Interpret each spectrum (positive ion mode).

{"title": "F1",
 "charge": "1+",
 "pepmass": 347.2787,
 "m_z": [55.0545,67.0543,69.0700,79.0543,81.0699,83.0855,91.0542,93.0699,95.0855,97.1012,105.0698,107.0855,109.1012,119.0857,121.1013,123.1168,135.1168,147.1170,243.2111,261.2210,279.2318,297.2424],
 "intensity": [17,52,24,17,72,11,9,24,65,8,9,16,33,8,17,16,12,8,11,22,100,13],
 "ion": ["C4H7+","C5H7+","C5H9+","C6H7+","C6H9+","C6H11+","C7H7+","C7H9+","C7H11+","C7H13+","C8H9+","C8H11+","C8H13+","C9H11+","C9H13+","C9H15+","C10H15+","C11H15+","C18H27+ loss of CH12O5","C18H29O+ loss of CH10O4","C18H31O2+ loss of CH8O3","C18H33O3+ loss of CH6O2"]}
Annotation: C19H39O5+; most likely C19H38O5 as [M+H]+. No structure assigned. Class: Fatty Acyls. Elutes at 2.7 min.
Candidates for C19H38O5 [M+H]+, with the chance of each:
- methyl 9,10,18-trihydroxyoctadecanoate, COC(=O)CCCCCCCC(O)C(O)CCCCCCCCO 4%
- 9,18-dihydroxy-10-methoxyoctadecanoic acid, COC(CCCCCCCCO)C(O)CCCCCCCC(=O)O 4%
- 10,18-dihydroxy-9-methoxyoctadecanoic acid, COC(CCCCCCCC(=O)O)C(O)CCCCCCCCO 4%
- none of these 88%

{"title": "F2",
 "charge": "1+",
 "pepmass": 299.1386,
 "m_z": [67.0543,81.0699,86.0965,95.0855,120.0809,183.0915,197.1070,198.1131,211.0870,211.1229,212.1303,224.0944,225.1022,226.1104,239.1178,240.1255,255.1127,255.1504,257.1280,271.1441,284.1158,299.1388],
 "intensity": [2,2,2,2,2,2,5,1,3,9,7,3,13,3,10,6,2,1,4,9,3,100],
 "ion": ["C5H7+","C6H9+","C5H12N+","C7H11+","C8H10N+ loss of C9H9NO3","C12H11N2+ loss of C5H8O3","C13H13N2+ loss of C4H6O3","","C13H11N2O+ loss of C4H8O2","C14H15N2+ loss of C3H4O3","C14H16N2+•","C14H12N2O+•","C14H13N2O+ loss of C3H6O2","C14H14N2O+•","C15H15N2O+ loss of C2H4O2","C15H16N2O+•","C15H15N2O2+ loss of C2H4O","","C15H17N2O2+ loss of C2H2O","C16H19N2O2+ loss of CO","C16H16N2O3+•","C17H19N2O3+ (precursor)"]}
Annotation: C17H19N2O3+; most likely C17H18N2O3 as [M+H]+. No structure assigned. Elutes at 2.6 min.

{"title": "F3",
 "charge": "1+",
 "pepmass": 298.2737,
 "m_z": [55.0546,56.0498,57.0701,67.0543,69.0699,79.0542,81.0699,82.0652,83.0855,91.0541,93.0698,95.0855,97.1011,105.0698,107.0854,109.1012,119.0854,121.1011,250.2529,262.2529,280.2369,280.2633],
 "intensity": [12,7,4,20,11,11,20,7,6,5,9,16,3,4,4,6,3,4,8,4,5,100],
 "ion": ["C4H7+","C3H6N+","C4H9+","C5H7+","C5H9+","C6H7+","C6H9+","C5H8N+","C6H11+","C7H7+","C7H9+","C7H11+","C7H13+","C8H9+ loss of C10H27NO2","C8H11+ loss of C10H25NO2","C8H13+ loss of C10H23NO2","C9H11+ loss of C9H25NO2","C9H13+ loss of C9H23NO2","C17H32N+ loss of CH4O2","C18H32N+ loss of 2 H2O","","C18H34NO+ loss of H2O"]}
Annotation: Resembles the [M+H]+ spectrum of SPB 17:1;O2 (m/z 286.2741); the precursor differs by +C. Ion C18H36NO2+, neutral C18H35NO2. The scaffold is a hypothesis. Elutes at 2.8 min.

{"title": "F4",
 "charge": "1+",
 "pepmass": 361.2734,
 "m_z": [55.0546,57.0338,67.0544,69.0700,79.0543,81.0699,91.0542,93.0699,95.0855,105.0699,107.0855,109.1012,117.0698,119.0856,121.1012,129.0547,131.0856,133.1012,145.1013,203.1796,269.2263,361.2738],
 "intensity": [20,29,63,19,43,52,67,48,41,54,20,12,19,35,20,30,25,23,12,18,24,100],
 "ion": ["C4H7+","C3H5O+","C5H7+","C5H9+","C6H7+","C6H9+","C7H7+","C7H9+","C7H11+","C8H9+","C8H11+","C8H13+","C9H9+","C9H11+","C9H13+","C6H9O3+","C10H11+","C10H13+","C11H13+","C15H23+ loss of C8H14O3","C20H29+ loss of C3H8O3","C23H37O3+ (precursor)"]}
Annotation: The ion is C23H37O3+. Elutes at 3.2 min.

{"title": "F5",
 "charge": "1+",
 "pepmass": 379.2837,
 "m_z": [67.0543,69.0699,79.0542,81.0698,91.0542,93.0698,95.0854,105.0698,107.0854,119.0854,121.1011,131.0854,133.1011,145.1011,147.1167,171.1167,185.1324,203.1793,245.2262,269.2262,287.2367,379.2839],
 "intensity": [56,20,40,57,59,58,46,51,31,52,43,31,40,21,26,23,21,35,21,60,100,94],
 "ion": ["C5H7+","C5H9+","C6H7+","C6H9+","C7H7+","C7H9+","C7H11+","C8H9+","C8H11+","C9H11+","C9H13+","C10H11+","C10H13+","C11H13+","C11H15+","C13H15+","C14H17+ loss of C9H22O4","C15H23+ loss of C8H16O4","C18H29+ loss of C5H10O4","C20H29+ loss of C3H10O4","C20H31O+ loss of C3H8O3","C23H39O4+ (precursor)"]}
Annotation: The ion is C23H39O4+. Class: Glycerolipids. Elutes at 3.1 min.

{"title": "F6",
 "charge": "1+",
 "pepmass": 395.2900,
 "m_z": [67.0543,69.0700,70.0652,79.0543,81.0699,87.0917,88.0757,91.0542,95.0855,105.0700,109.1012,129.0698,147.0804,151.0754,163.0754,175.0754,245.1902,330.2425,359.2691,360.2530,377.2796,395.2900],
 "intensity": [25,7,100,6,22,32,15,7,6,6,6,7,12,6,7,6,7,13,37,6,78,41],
 "ion": ["C5H7+","C5H9+","C4H8N+","C6H7+","C6H9+","C4H11N2+","C4H10NO+","C7H7+","C7H11+","C8H9+","C8H13+","C10H9+","C10H11O+","C9H11O2+","C10H11O2+","C11H11O2+","C17H25O+ loss of C5H14N2O3","C21H32NO2+ loss of CH7NO2","C22H35N2O2+ loss of 2 H2O","C22H34NO3+ loss of H2O + NH3","C22H37N2O3+ loss of H2O","C22H39N2O4+ (precursor)"]}
Annotation: C22H39N2O4+; most likely C22H38N2O4 as [M+H]+. No structure assigned. Elutes at 2.6 min.

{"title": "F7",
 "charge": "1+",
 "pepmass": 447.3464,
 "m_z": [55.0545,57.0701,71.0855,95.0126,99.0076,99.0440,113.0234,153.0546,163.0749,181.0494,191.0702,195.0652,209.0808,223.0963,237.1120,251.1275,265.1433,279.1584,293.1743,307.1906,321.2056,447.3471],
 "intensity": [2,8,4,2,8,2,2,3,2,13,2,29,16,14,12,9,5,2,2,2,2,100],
 "ion": ["C4H7+","C4H9+","C5H11+","C5H3O2+","C4H3O3+","C5H7O2+","C5H5O3+","C8H9O3+","C10H11O2+","C9H9O4+","C11H11O3+","C10H11O4+","C11H13O4+","C12H15O4+","C13H17O4+","C14H19O4+ loss of C14H28","C15H21O4+ loss of C13H26","C16H23O4+ loss of C12H24","C17H25O4+ loss of C11H22","C18H27O4+ loss of C10H20","C19H29O4+ loss of C9H18","C28H47O4+ (precursor)"]}
Annotation: The ion is C28H47O4+. Elutes at 3.2 min.

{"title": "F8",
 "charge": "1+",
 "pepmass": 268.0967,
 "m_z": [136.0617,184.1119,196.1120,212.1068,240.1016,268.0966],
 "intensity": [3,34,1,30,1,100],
 "ion": ["","C13H14N+ loss of C3O3","","C14H14NO+ loss of C2O2","C15H14NO2+ loss of CO","C16H14NO3+ (precursor)"]}
Annotation: The ion is C16H14NO3+. Class: Coumarins and derivatives. Elutes at 2.8 min.

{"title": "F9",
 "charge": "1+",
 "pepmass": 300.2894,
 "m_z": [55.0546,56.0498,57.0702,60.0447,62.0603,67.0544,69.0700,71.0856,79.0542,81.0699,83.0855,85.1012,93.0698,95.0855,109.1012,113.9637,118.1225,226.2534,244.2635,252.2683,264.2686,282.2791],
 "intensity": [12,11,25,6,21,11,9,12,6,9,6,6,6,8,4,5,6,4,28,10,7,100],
 "ion": ["C4H7+","C3H6N+","C4H9+","C2H6NO+","C2H8NO+","C5H7+","C5H9+","C5H11+","C6H7+","C6H9+","C6H11+","C6H13+","C7H9+","C7H11+","","","C6H16NO+ loss of C12H22O","C15H32N+ loss of C3H6O2","C15H34NO+ loss of C3H4O","C17H34N+ loss of CH4O2","C18H34N+ loss of 2 H2O","C18H36NO+ loss of H2O"]}
Annotation: The ion is C18H38NO2+. Elutes at 2.8 min.

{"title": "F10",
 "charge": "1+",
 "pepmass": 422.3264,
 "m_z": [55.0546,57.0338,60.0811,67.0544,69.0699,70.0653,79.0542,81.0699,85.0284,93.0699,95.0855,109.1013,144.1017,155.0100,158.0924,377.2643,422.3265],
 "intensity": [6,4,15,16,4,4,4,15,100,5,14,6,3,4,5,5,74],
 "ion": ["C4H7+","","C3H10N+","C5H7+","C5H9+","C4H8N+","C6H7+","C6H9+","C4H5O2+","C7H9+","C7H11+","C8H13+","","","","","C25H44NO4+ (precursor)"]}
Annotation: acylcarnitine; CAR 18:3; C25H43NO4; [M+H]+. Elutes at 2.9 min.

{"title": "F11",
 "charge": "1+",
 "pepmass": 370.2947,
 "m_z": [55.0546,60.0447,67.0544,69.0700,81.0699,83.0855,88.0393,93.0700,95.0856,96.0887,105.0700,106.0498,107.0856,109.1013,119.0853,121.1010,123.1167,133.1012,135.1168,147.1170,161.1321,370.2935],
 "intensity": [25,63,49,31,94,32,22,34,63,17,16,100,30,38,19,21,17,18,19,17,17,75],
 "ion": ["C4H7+","C2H6NO+","C5H7+","C5H9+","C6H9+","C6H11+","C3H6NO2+","C7H9+","C7H11+","","C8H9+","C3H8NO3+","C8H11+","C8H13+","C9H11+","C9H13+","C9H15+","C10H13+","C10H15+","C11H15+","C12H17+","C21H40NO4+ (precursor)"]}
Annotation: The ion is C21H40NO4+. Class: Carboxylic acids and derivatives. Elutes at 3.1 min.

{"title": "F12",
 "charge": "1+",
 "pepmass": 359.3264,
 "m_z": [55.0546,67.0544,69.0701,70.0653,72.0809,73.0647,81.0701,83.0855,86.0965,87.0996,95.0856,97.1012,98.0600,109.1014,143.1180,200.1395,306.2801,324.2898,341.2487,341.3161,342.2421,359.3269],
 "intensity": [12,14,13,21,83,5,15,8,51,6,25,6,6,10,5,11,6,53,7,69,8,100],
 "ion": ["C4H7+","C5H7+","C5H9+","C4H8N+","C4H10N+","C4H9O+","C6H9+","C6H11+","C5H12N+","","C7H11+","C7H13+","C5H8NO+","C8H13+","C7H15N2O+","","C20H36NO+ loss of 2 H2O + NH3","C20H38NO2+ loss of H2O + NH3","","C20H41N2O2+ loss of H2O","","C20H43N2O3+ (precursor)"]}
Annotation: C20H43N2O3+; most likely C20H42N2O3 as [M+H]+. No structure assigned. Elutes at 2.6 min.
Candidates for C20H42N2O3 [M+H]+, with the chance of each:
- NCCCCNC(=O)CCCCCCCC(O)CCCCCCCO (in silico) 6%
- NCCCCNC(=O)CCCCCCCCC(O)CCCCCCO (in silico) 4%
- none of these 90%

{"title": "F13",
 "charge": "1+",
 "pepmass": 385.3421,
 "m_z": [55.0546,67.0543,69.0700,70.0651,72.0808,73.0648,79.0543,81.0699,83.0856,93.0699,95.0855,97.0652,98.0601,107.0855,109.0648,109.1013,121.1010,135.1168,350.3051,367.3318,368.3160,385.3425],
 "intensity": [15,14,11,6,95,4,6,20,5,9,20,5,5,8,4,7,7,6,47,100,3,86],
 "ion": ["C4H7+","C5H7+","C5H9+","C4H8N+","C4H10N+","C4H9O+","C6H7+","C6H9+","C6H11+","C7H9+","C7H11+","C6H9O+","C5H8NO+","C8H11+","C7H9O+","C8H13+","C9H13+","C10H15+","C22H40NO2+ loss of H2O + NH3","C22H43N2O2+ loss of H2O","","C22H45N2O3+ (precursor)"]}
Annotation: C22H45N2O3+; most likely C22H44N2O3 as [M+H]+. No structure assigned. Class: Fatty Acyls. Elutes at 2.6 min.

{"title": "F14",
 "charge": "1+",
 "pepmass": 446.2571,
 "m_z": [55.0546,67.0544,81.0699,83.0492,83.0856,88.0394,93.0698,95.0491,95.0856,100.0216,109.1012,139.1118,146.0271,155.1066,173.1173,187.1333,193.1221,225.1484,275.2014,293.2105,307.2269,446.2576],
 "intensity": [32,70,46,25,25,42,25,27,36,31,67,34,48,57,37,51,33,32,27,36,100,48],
 "ion": ["C4H7+","C5H7+","C6H9+","C5H7O+","C6H11+","C3H6NO2+","C7H9+","C6H7O+","C7H11+","C4H6NS+","C8H13+","C9H15O+","C5H8NO2S+","C9H15O2+","C9H17O3+","C10H19O3+","C12H17O2+","C13H21O3+","C18H27O2+ loss of C4H13NO4S","C18H29O3+ loss of C4H11NO3S","C19H31O3+ loss of C3H9NO3S","C22H40NO6S+ (precursor)"]}
Annotation: Tentative composition C22H40NO6S+. Elutes at 2.7 min.

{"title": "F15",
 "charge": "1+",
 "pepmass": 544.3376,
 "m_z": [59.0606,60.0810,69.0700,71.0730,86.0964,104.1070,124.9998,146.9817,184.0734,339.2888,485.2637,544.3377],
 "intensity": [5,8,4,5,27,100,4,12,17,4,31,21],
 "ion": ["","","","","C5H12N+","C5H14NO+","","C2H5NaO4P+","","C21H39O3+","C23H43NaO7P+ loss of C3H9N","C26H52NNaO7P+ (precursor)"]}
Annotation: Lipid LPC 18:1 (C26H52NO7P, [M+Na]+), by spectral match. Belongs to lysophosphatidylcholine. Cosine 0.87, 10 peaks. Elutes at 3.2 min.

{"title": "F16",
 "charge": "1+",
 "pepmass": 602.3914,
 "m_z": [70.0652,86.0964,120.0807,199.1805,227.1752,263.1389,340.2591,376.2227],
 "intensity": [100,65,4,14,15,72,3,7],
 "ion": ["C4H8N+","C5H12N+","C8H10N+","C11H23N2O+","C12H23N2O2+","C14H19N2O3+","","C20H30N3O4+"]}
Annotation: C32H52N5O6+; most likely C32H51N5O6 as [M+H]+. No structure assigned. Class: Polypeptides. Elutes at 2.5 min.

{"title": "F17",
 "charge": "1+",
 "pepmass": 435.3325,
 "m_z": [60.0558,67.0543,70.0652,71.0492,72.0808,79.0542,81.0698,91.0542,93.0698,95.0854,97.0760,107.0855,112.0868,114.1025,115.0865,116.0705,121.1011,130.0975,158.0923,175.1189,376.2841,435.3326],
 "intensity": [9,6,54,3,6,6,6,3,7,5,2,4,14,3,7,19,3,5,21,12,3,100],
 "ion": ["","C5H7+","C4H8N+","C4H7O+","C4H10N+","C6H7+","C6H9+","C7H7+","C7H9+","C7H11+","C5H9N2+","C8H11+","C5H10N3+","C5H12N3+","C5H11N2O+","C5H10NO2+","C9H13+","C5H12N3O+","C6H12N3O2+","C6H15N4O2+","C23H38NO3+ loss of CH5N3","C24H43N4O3+ (precursor)"]}
Annotation: C24H43N4O3+; most likely C24H42N4O3 as [M+H]+. No structure assigned. Class: Carboxylic acids and derivatives. Elutes at 2.8 min.

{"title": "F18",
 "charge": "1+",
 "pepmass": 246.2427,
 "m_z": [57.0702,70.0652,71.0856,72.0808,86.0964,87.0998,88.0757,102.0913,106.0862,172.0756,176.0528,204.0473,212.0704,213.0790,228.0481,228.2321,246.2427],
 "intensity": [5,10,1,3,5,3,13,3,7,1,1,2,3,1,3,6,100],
 "ion": ["C4H9+ loss of C10H23NO2","","C5H11+ loss of C9H21NO2","","","","","","","","","","","","","C14H30NO+ loss of H2O","C14H32NO2+ (precursor)"]}
Annotation: The ion is C14H32NO2+. Elutes at 2.6 min.

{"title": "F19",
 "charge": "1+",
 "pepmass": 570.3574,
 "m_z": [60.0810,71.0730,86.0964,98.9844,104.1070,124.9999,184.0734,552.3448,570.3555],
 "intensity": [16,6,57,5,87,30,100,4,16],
 "ion": ["C3H10N+","","C5H12N+","H4O4P+","C5H14NO+","C2H6O4P+","C5H15NO4P+","","C30H53NO7P+ (precursor)"]}
Annotation: Level 3: LPC 22:5 | C30H52NO7P | [M+H]+. Elutes at 3.0 min.

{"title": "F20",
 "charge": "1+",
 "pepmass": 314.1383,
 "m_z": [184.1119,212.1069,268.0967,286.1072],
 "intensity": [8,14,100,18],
 "ion": ["C13H14N+ loss of C5H6O4","C14H14NO+ loss of C4H6O3","C16H14NO3+ loss of C2H6O","C16H16NO4+ loss of C2H4"]}
Annotation: Best structure, with high confidence: Coumarin 314, CCOC(=O)c1cc2cc3c4c(c2oc1=O)CCCN4CCC3 (C18H19NO4, [M+H]+). Class: Coumarins and derivatives. Elutes at 3.0 min.
Candidates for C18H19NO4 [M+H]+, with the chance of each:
- Coumarin 314, CCOC(=O)c1cc2cc3c4c(c2oc1=O)CCCN4CCC3 90%
- none of these 10%

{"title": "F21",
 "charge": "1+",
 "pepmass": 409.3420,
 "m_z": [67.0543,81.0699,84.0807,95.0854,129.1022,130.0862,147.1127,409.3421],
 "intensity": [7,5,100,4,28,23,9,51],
 "ion": ["C5H7+","C6H9+","C5H10N+","C7H11+","C6H13N2O+","C6H12NO2+","C6H15N2O2+","C24H45N2O3+ (precursor)"]}
Annotation: Lipid FA 18:2 amide of lysine (C24H44N2O3, [M+H]+), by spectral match. Elutes at 2.8 min.

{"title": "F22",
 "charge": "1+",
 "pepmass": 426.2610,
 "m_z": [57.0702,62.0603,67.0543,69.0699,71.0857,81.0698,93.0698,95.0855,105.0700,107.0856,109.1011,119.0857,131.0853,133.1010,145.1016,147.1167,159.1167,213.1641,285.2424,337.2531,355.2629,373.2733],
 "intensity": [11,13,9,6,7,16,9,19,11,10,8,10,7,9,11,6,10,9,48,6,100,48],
 "ion": ["C4H9+","C2H8NO+","C5H7+","C5H9+","C5H11+","C6H9+","C7H9+","C7H11+","C8H9+","C8H11+","C8H13+","C9H11+","C10H11+","C10H13+","C11H13+","C11H15+","C12H15+","C16H21+","C17H33O3+ loss of C2H8NO4P","","",""]}
Annotation: Level 3: LPE 14:0 | C19H40NO7P | [M+H]+. Elutes at 2.8 min.

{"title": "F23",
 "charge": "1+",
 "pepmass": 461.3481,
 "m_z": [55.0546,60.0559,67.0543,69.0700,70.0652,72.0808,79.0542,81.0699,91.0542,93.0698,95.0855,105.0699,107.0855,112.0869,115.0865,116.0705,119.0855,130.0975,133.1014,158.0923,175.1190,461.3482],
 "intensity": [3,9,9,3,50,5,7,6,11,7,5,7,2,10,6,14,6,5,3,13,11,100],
 "ion": ["C4H7+","","C5H7+","C5H9+","C4H8N+","C4H10N+","C6H7+","C6H9+","C7H7+","C7H9+","C7H11+","C8H9+","C8H11+","C5H10N3+","C5H11N2O+","C5H10NO2+","C9H11+","C5H12N3O+","C10H13+","C6H12N3O2+","C6H15N4O2+","C26H45N4O3+ (precursor)"]}
Annotation: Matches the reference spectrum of FA 20:4 amide of arginine: C26H44N4O3, ion [M+H]+. Class: N-acyl amide. Elutes at 2.8 min.

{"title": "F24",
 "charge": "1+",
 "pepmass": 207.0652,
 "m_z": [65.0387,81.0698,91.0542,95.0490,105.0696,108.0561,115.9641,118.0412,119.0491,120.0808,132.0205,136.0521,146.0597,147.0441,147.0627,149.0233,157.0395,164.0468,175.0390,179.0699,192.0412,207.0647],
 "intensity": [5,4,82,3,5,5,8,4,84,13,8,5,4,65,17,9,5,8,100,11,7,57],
 "ion": ["C5H5+ loss of C6H6O4","","C7H7+ benzyl/tropylium","","","","","","C8H7O+ loss of C3H4O3","","","","","C9H7O2+ coumaroyl acylium","","C8H5O3+ loss of C3H6O","","","C10H7O3+ loss of CH4O","C10H11O3+ loss of CO","","C11H11O4+ (precursor)"]}
Annotation: Level 2: Sinapic acid | C11H12O5 | [M+H-H2O]+ | COc1cc(C=CC(=O)O)cc(OC)c1O. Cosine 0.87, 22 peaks. Elutes at 2.6 min.

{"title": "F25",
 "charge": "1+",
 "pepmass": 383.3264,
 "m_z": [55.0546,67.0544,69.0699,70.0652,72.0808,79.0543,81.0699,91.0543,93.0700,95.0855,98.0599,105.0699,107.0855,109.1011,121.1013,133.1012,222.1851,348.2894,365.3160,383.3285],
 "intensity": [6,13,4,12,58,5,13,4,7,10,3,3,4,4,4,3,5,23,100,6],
 "ion": ["C4H7+","C5H7+","C5H9+","C4H8N+","C4H10N+","C6H7+","C6H9+","C7H7+","C7H9+","C7H11+","","","C8H11+","","","","C14H24NO+ loss of C8H19NO2","C22H38NO2+ loss of H2O + NH3","C22H41N2O2+ loss of H2O","C22H43N2O3+ (precursor)"]}
Annotation: C22H43N2O3+; most likely C22H42N2O3 as [M+H]+. No structure assigned. Elutes at 2.6 min.

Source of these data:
Organism: Mus musculus
MS platform: Q Exactive
Time: 12 days post infection
Treatment: uninfected control
Material: small intestine contents
Method: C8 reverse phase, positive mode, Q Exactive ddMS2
Project: Mice GIMap Small-Intestine Positive
